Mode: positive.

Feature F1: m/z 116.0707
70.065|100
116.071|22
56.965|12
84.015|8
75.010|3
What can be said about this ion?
Composition C5H10NO2+; not identified further. Likely class: Carboxylic acids and derivatives. Possibly formed in the source. Confidence 1.00. RT = 1.5 min.
Peaks: 116.071: C5H10NO2+ precursor; 70.065: C4H8N+ loss of CH2O2

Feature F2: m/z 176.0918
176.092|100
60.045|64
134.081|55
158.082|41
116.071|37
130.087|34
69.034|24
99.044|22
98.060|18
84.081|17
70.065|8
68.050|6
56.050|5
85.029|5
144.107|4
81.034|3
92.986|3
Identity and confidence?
Composition C7H14NO4+; not identified further. Confidence 1.00. RT = 1.5 min.
Peaks: 176.092: C7H14NO4+ precursor; 158.082: C7H12NO3+ loss of H2O; 134.081: C5H12NO3+ loss of C2H2O; 130.087: C6H12NO2+ loss of CH2O2; 116.071: C5H10NO2+ loss of C2H4O2; 99.044: C5H7O2+ loss of C2H7NO2; 98.060: C5H8NO+ loss of C2H6O3; 85.029: C4H5O2+ loss of C3H9NO2; 84.081: C5H10N+ loss of C2H4O4; 81.034: C5H5O+ loss of C2H9NO3; 70.065: C4H8N+ loss of C3H6O4; 69.034: C4H5O+ loss of C3H9NO3; 68.050: C4H6N+ loss of C3H8O4; 60.045: C2H6NO+ loss of C5H8O3; 56.050: C3H6N+ loss of C4H8O4

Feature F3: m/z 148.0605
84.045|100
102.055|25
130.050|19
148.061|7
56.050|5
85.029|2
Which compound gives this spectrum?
[M+H]+ of glutamic acid (C5H9NO4); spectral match. NC(CCC(=O)O)C(=O)O Isomers are not excluded. RT = 1.3 min.
Peaks: 148.061: C5H10NO4+ precursor; 130.050: C5H8NO3+ loss of H2O; 102.055: C4H8NO2+ loss of CH2O2; 85.029: C4H5O2+ loss of CH5NO2; 84.045: C4H6NO+ loss of CH2O2 + H2O; 56.050: C3H6N+ loss of C2H4O4

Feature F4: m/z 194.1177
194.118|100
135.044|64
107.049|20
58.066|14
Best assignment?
C11H16NO2+; most likely C11H16NO2 as [M]+. No structure assigned. Confidence 0.88. RT = 4.5 min.
Possible structures for C11H16NO2 [M]+ (probability): (4-carboxyphenyl)methyl-trimethylazanium, C[N+](C)(C)Cc1ccc(C(=O)O)cc1, p=0.52; (3-carboxyphenyl)methyl-trimethylazanium, C[N+](C)(C)Cc1cccc(C(=O)O)c1, p=0.06; none of these, p=0.42
Peaks: 194.118: C11H16NO2+ precursor; 135.044: C8H7O2+ loss of C3H9N; 107.049: C7H7O+ loss of C4H9NO; 58.066: C3H8N+ loss of C8H8O2

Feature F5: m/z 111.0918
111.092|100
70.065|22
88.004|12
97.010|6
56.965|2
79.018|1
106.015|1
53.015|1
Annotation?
Composition C6H11N2+; not identified further. Confidence 1.00. RT = 0.5 min.
Peaks: 111.092: C6H11N2+ precursor; 70.065: C4H8N+ loss of C2H3N

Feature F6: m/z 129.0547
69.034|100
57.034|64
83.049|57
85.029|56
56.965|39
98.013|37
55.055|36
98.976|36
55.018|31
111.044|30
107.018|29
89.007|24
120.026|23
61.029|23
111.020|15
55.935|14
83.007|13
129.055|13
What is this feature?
Composition C6H9O3+; not identified further. Possibly formed in the source. Confidence 1.00. RT = 1.4 min.
Peaks: 129.055: C6H9O3+ precursor; 111.044: C6H7O2+ loss of H2O; 85.029: C4H5O2+ loss of C2H4O; 83.049: C5H7O+ loss of CH2O2; 69.034: C4H5O+ loss of C2H4O2; 61.029: C2H5O2+ loss of C4H4O; 57.034: C3H5O+ loss of C3H4O2; 55.055: C4H7+ loss of C2H2O3; 55.018: C3H3O+ loss of C3H6O2

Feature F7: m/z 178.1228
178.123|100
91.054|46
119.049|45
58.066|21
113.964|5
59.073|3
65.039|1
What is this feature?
Composition C11H16NO+; not identified further. Confidence 1.00. RT = 2.4 min.
Possible structures for C11H16NO [M]+ (probability): (3-formylphenyl)methyl-trimethylazanium, C[N+](C)(C)Cc1cccc(C=O)c1, p=0.34; (2-formylphenyl)methyl-trimethylazanium, C[N+](C)(C)Cc1ccccc1C=O, p=0.27; trimethyl(phenacyl)azanium, C[N+](C)(C)CC(=O)c1ccccc1, p=0.16; (4-formylphenyl)methyl-trimethylazanium, C[N+](C)(C)Cc1ccc(C=O)cc1, p=0.04; none of these, p=0.19
Peaks: 178.123: C11H16NO+ precursor; 119.049: C8H7O+ loss of C3H9N; 91.054: C7H7+ loss of C4H9NO; 58.066: C3H8N+ loss of C8H8O

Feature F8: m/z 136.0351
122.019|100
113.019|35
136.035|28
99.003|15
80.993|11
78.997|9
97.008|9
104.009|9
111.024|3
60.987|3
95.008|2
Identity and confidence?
Not annotated. RT = 1.5 min

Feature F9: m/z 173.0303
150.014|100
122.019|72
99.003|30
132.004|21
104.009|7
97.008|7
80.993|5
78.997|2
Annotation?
Unknown. RT = 4.9 min

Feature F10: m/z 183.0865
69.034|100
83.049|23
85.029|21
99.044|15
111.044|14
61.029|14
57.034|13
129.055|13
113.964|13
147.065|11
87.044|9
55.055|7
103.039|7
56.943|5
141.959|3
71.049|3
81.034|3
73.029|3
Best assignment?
C6H14O6, [M+H]+: Mannitol or an isomer (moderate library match). OCC(O)C(O)C(O)C(O)CO. RT = 1.4 min.
Peaks: 147.065: C6H11O4+ loss of 2 H2O; 129.055: C6H9O3+ loss of 3 H2O; 111.044: C6H7O2+ loss of H8O4; 103.039: C4H7O3+ loss of C2H8O3; 99.044: C5H7O2+ loss of CH8O4; 87.044: C4H7O2+ loss of C2H8O4; 85.029: C4H5O2+ loss of C2H10O4; 83.049: C5H7O+ loss of CH8O5; 81.034: C5H5O+ loss of CH10O5; 73.029: C3H5O2+ loss of C3H10O4; 71.049: C4H7O+ loss of C2H8O5; 69.034: C4H5O+ loss of C2H10O5; 61.029: C2H5O2+ loss of C4H10O4; 57.034: C3H5O+ loss of C3H10O5; 55.055: C4H7+ loss of C2H8O6

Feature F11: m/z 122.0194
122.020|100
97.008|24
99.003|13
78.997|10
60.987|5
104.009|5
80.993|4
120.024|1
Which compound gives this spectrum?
Not annotated. RT = 2.9 min

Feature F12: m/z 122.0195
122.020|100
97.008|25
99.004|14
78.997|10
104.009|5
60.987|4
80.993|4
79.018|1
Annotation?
Unknown. RT = 3.8 min

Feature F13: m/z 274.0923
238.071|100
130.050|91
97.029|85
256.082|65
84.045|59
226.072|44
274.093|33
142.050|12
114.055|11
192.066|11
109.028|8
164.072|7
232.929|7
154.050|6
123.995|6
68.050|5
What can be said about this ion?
Composition C11H16NO7+; not identified further. Likely class: Carboxylic acids and derivatives. Confidence 0.99. RT = 2.5 min.
Possible structures for C11H17NO8 [M+H-H2O]+ (probability): N-Fructosyl pyroglutamate, O=C(O)C1CCC(=O)N1CC1(O)OC(CO)C(O)C1O, p=0.12; O=C(O)C1CCC(=O)N1CC1(O)OCC(O)C(O)C1O, p=0.07; O=C(CN1C(=O)CCC1C(=O)O)C(O)C(O)C(O)CO, p=0.04; none of these, p=0.77
Peaks: 274.093: C11H16NO7+ precursor; 256.082: C11H14NO6+ loss of H2O; 238.071: C11H12NO5+ loss of 2 H2O; 226.072: C10H12NO5+ loss of CH4O2; 192.066: C10H10NO3+ loss of CH6O4; 164.072: C9H10NO2+ loss of C2H6O5; 154.050: C7H8NO3+ loss of C4H8O4; 142.050: C6H8NO3+ loss of C5H8O4; 130.050: C5H8NO3+ loss of C6H8O4; 114.055: C5H8NO2+ loss of C6H8O5; 109.028: C6H5O2+ loss of C5H11NO5; 97.029: C5H5O2+ loss of C6H11NO5; 84.045: C4H6NO+ loss of C7H10O6; 68.050: C4H6N+

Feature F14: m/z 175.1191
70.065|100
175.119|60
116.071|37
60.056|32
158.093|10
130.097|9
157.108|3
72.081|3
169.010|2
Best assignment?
Level 2: Arginine | C6H14N4O2 | [M+H]+ | N=C(N)NCCCC(N)C(=O)O Isomers are not excluded. Compound class: Carboxylic acids and derivatives. RT = 1.2 min.
Peaks: 175.119: C6H15N4O2+ precursor; 158.093: C6H12N3O2+ loss of NH3; 130.097: C5H12N3O+ loss of CH3NO; 116.071: C5H10NO2+ from *CCCC(N)C(=O)O; 72.081: C4H10N+ loss of C2H5N3O2; 70.065: C4H8N+ loss of C2H7N3O2

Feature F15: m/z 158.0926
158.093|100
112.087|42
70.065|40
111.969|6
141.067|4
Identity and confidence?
C6H12N3O2+; most likely C6H11N3O2 as [M+H]+. No structure assigned. Confidence 0.97. RT = 2.5 min.
Possible structures for C6H11N3O2 [M+H]+ (probability): 2-amino-5-(cyanoamino)pentanoic acid, N#CNCCCC(N)C(=O)O, p=0.21; NC1=NCCCC(C(=O)O)N1, p=0.21; 2-amino-2-(propyliminomethylimino)acetic acid, CCCN=CN=C(N)C(=O)O, p=0.04; none of these, p=0.54
Peaks: 158.093: C6H12N3O2+ precursor; 141.067: C6H9N2O2+ loss of NH3; 112.087: C5H10N3+ loss of CH2O2; 70.065: C4H8N+ loss of C2H4N2O2

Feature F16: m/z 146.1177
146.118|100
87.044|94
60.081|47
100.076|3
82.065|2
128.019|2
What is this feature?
Composition C7H16NO2+; not identified further. Confidence 1.00. RT = 1.4 min.
Possible structures for C7H16NO2 [M]+ (probability): Acetylcholine, CC(=O)OCC[N+](C)(C)C, p=0.40; Deoxycarnitine, C[N+](C)(C)CCCC(=O)O, p=0.13; none of these, p=0.47
Peaks: 146.118: C7H16NO2+ precursor; 87.044: C4H7O2+ loss of C3H9N; 60.081: C3H10N+ loss of C4H6O2

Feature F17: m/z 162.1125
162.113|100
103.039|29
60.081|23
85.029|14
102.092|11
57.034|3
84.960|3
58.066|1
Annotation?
Composition C7H16NO3+; not identified further. Likely class: Organonitrogen compounds. Confidence 1.00. RT = 1.3 min.
Peaks: 162.113: C7H16NO3+ precursor; 103.039: C4H7O3+ loss of C3H9N; 102.092: C5H12NO+ loss of C2H4O2; 85.029: C4H5O2+ loss of C3H11NO; 60.081: C3H10N+ loss of C4H6O3; 57.034: C3H5O+ loss of C4H11NO2

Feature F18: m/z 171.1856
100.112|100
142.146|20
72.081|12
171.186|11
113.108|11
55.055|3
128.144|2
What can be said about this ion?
Composition C10H23N2+; not identified further. Confidence 1.00. RT = 0.5 min.
Peaks: 171.186: C10H23N2+ precursor; 113.108: C6H13N2+ loss of C4H10; 100.112: C6H14N+ loss of C4H9N; 72.081: C4H10N+ loss of C6H13N

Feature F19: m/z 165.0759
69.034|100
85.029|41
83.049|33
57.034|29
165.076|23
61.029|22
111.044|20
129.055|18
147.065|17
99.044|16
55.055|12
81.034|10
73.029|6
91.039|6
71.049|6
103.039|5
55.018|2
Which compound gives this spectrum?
Composition C6H13O5+; not identified further. Likely class: Organooxygen compounds. Confidence 1.00. RT = 1.4 min.
Peaks: 165.076: C6H13O5+ precursor; 147.065: C6H11O4+ loss of H2O; 129.055: C6H9O3+ loss of 2 H2O; 111.044: C6H7O2+ loss of 3 H2O; 103.039: C4H7O3+ loss of C2H6O2; 99.044: C5H7O2+ loss of CH6O3; 91.039: C3H7O3+ loss of C3H6O2; 85.029: C4H5O2+ loss of C2H8O3; 83.049: C5H7O+ loss of CH6O4; 81.034: C5H5O+ loss of CH8O4; 73.029: C3H5O2+ loss of C3H8O3; 71.049: C4H7O+ loss of C2H6O4; 69.034: C4H5O+ loss of C2H8O4; 61.029: C2H5O2+ loss of C4H8O3; 57.034: C3H5O+ loss of C3H8O4; 55.055: C4H7+ loss of C2H6O5

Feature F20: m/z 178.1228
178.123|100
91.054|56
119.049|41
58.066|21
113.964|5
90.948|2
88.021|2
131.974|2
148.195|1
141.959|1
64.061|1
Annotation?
Composition C11H16NO+; not identified further. Confidence 1.00. RT = 2.0 min.
Possible structures for C11H16NO [M]+ (probability): (3-formylphenyl)methyl-trimethylazanium, C[N+](C)(C)Cc1cccc(C=O)c1, p=0.34; (2-formylphenyl)methyl-trimethylazanium, C[N+](C)(C)Cc1ccccc1C=O, p=0.27; trimethyl(phenacyl)azanium, C[N+](C)(C)CC(=O)c1ccccc1, p=0.16; (4-formylphenyl)methyl-trimethylazanium, C[N+](C)(C)Cc1ccc(C=O)cc1, p=0.04; none of these, p=0.19
Peaks: 178.123: C11H16NO+ precursor; 119.049: C8H7O+ loss of C3H9N; 91.054: C7H7+ loss of C4H9NO; 58.066: C3H8N+ loss of C8H8O

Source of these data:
Sample origin: Camellia sinensis
Mass spectrometer: Thermo Q-Exactive Focus
Material: dark tea leaves
Dataset: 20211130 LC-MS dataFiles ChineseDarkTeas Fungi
